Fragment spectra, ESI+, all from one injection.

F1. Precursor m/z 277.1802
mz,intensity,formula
137.0600,6,C8H9O2+
161.0963,18,C11H13O+
165.0549,10,C9H9O3+
175.1119,6,C12H15O+
179.1068,16,C11H15O2+ loss of C6H10O
203.1067,12,C13H15O2+ loss of C4H10O
221.1175,14,C13H17O3+ loss of C4H8
235.1697,100,C15H23O2+ loss of C2H2O
236.1734,13,
277.1807,70,C17H25O3+ (precursor)
Identity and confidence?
Composition C17H25O3+; not identified further. (p = 1.00). RT 708 s.
Structure candidates for C17H24O3 [M+H]+, most likely first: 0.18 CC(=O)OC=C1C=C(C(C)(C)C)C(=O)C(C(C)(C)C)=C1; 0.03 (3,6-ditert-butyl-2-formylphenyl) acetate, CC(=O)Oc1c(C(C)(C)C)ccc(C(C)(C)C)c1C=O; 0.79 not listed

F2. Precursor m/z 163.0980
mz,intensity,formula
81.0450,21,C4H5N2+ loss of C4H6N2
82.0528,14,
95.0605,16,C5H7N2+ loss of C3H4N2
97.0761,10,C5H9N2+ loss of C3H2N2
122.0715,100,C6H8N3+ loss of C2H3N
123.0792,13,C6H9N3+•
136.0871,30,C7H10N3+ loss of HCN
140.0819,7,
163.0980,58,C8H11N4+ (precursor)
Annotation?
Composition C8H11N4+; not identified further. (p = 1.00). RT 711 s.

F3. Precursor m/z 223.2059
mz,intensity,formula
93.0701,7,C7H9+
95.0856,7,C7H11+
107.0858,12,C8H11+
109.1015,8,C8H13+
112.9670,11,
121.1016,8,C9H13+
125.0961,18,C8H13O+ loss of C7H14
135.1170,7,C10H15+ loss of C5H12O
140.9616,10,
149.0234,12,
153.1273,11,C10H17O+ loss of C5H10
157.0064,12,
163.1120,7,
223.2060,100,C15H27O+ (precursor)
What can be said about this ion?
C15H27O+; most likely C15H26O as [M+H]+. No structure assigned. (p = 0.98). RT 710 s.

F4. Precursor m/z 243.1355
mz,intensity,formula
120.0557,12,C6H6N3+
134.0713,4,C7H8N3+
161.0824,100,C8H9N4+ loss of C4H6N2
175.0979,4,C9H11N4+ loss of C3H4N2
179.0931,34,
202.1089,100,C10H12N5+ loss of C2H3N
220.1198,43,
243.1360,18,C12H15N6+ (precursor)
Identity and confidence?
Composition C12H15N6+; not identified further. Another ion of the same compound would help confirm this. (p = 0.98). RT 712 s.

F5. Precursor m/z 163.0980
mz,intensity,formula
81.0450,22,C4H5N2+ loss of C4H6N2
82.0528,15,
95.0605,16,C5H7N2+ loss of C3H4N2
97.0762,10,C5H9N2+ loss of C3H2N2
122.0715,100,C6H8N3+ loss of C2H3N
123.0792,13,C6H9N3+•
136.0871,31,C7H10N3+ loss of HCN
140.0820,7,
163.0980,60,C8H11N4+ (precursor)
Annotation?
Composition C8H11N4+; not identified further. (p = 1.00). RT 717 s.

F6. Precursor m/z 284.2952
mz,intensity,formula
81.0702,2,C6H9+
85.0651,2,C5H9O+
127.1120,37,C8H15O+
153.0806,2,
158.1906,11,C10H24N+
172.1703,5,C10H22NO+
213.9248,2,
284.2953,100,C18H38NO+ (precursor)
What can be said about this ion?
Composition C18H38NO+; not identified further. (p = 0.99). RT 715 s.

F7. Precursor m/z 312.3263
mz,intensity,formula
81.0703,3,C6H9+
85.0651,4,C5H9O+
85.1012,2,C6H13+
95.0856,3,C7H11+
109.1013,2,C8H13+
127.1120,23,C8H15O+
155.1432,26,C10H19O+
158.1906,8,C10H24N+
186.2222,6,C12H28N+
209.1179,1,
210.1214,3,
238.1155,2,
312.3269,100,C20H42NO+ (precursor)
Identity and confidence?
Composition C20H42NO+; not identified further. (p = 0.99). RT 714 s.

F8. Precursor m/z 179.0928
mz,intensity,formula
81.0450,6,C4H5N2+ loss of C4H6N2O
95.0605,28,C5H7N2+ loss of C3H4N2O
96.0557,10,C4H6N3+ loss of C4H5NO
97.0398,5,C4H5N2O+ loss of C4H6N2
110.0715,8,C5H8N3+ loss of C3H3NO
111.0555,5,C5H7N2O+ loss of C3H4N2
120.0558,9,C6H6N3+ loss of C2H5NO
136.0872,6,C7H10N3+ loss of HNCO
137.0823,100,C6H9N4+ loss of C2H2O
138.0663,12,C6H8N3O+ loss of C2H3N
138.1026,10,
161.0825,7,C8H9N4+ loss of H2O
162.1027,5,
179.0930,18,C8H11N4O+ (precursor)
What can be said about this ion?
Composition C8H11N4O+; not identified further. (p = 0.96). RT 710 s.

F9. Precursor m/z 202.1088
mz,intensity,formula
79.0294,6,C4H3N2+
93.0449,11,C5H5N2+
120.0558,30,C6H6N3+ loss of C4H6N2
121.0639,7,
134.0715,9,C7H8N3+ loss of C3H4N2
161.0825,100,C8H9N4+ loss of C2H3N
162.0903,4,
175.0981,6,C9H11N4+ loss of HCN
179.0930,13,
202.1087,27,C10H12N5+ (precursor)
Best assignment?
Composition C10H12N5+; not identified further. (p = 0.99). RT 716 s.

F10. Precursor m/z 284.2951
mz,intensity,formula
81.0701,1,C6H9+
85.0649,2,C5H9O+
88.0759,3,C4H10NO+
109.1014,2,C8H13+
127.1119,23,C8H15O+
158.1904,11,C10H24N+
160.0867,1,
172.1700,2,C10H22NO+
284.2952,100,C18H38NO+ (precursor)
What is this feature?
Composition C18H38NO+; not identified further. (p = 0.99). RT 708 s.

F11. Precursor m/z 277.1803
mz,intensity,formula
161.0964,17,C11H13O+
165.0546,9,C9H9O3+
175.1130,6,
179.1068,16,C11H15O2+ loss of C6H10O
203.1071,10,C13H15O2+ loss of C4H10O
221.1175,15,C13H17O3+ loss of C4H8
235.1697,100,C15H23O2+ loss of C2H2O
236.1729,11,
277.1808,70,C17H25O3+ (precursor)
What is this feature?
Composition C17H25O3+; not identified further. (p = 1.00). RT 714 s.
Structure candidates for C17H24O3 [M+H]+, most likely first: 0.18 CC(=O)OC=C1C=C(C(C)(C)C)C(=O)C(C(C)(C)C)=C1; 0.03 (3,6-ditert-butyl-2-formylphenyl) acetate, CC(=O)Oc1c(C(C)(C)C)ccc(C(C)(C)C)c1C=O; 0.79 not listed

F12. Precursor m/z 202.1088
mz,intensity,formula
79.0294,6,C4H3N2+
93.0449,11,C5H5N2+
120.0558,34,C6H6N3+ loss of C4H6N2
121.0639,7,
134.0714,9,C7H8N3+ loss of C3H4N2
161.0824,100,C8H9N4+ loss of C2H3N
162.0903,4,
175.0982,5,C9H11N4+ loss of HCN
179.0929,12,
202.1088,26,C10H12N5+ (precursor)
What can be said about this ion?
Composition C10H12N5+; not identified further. (p = 0.99). RT 709 s.

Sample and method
Source given for the study: environmental samples
Mass spectrometer: Q Exactive
Study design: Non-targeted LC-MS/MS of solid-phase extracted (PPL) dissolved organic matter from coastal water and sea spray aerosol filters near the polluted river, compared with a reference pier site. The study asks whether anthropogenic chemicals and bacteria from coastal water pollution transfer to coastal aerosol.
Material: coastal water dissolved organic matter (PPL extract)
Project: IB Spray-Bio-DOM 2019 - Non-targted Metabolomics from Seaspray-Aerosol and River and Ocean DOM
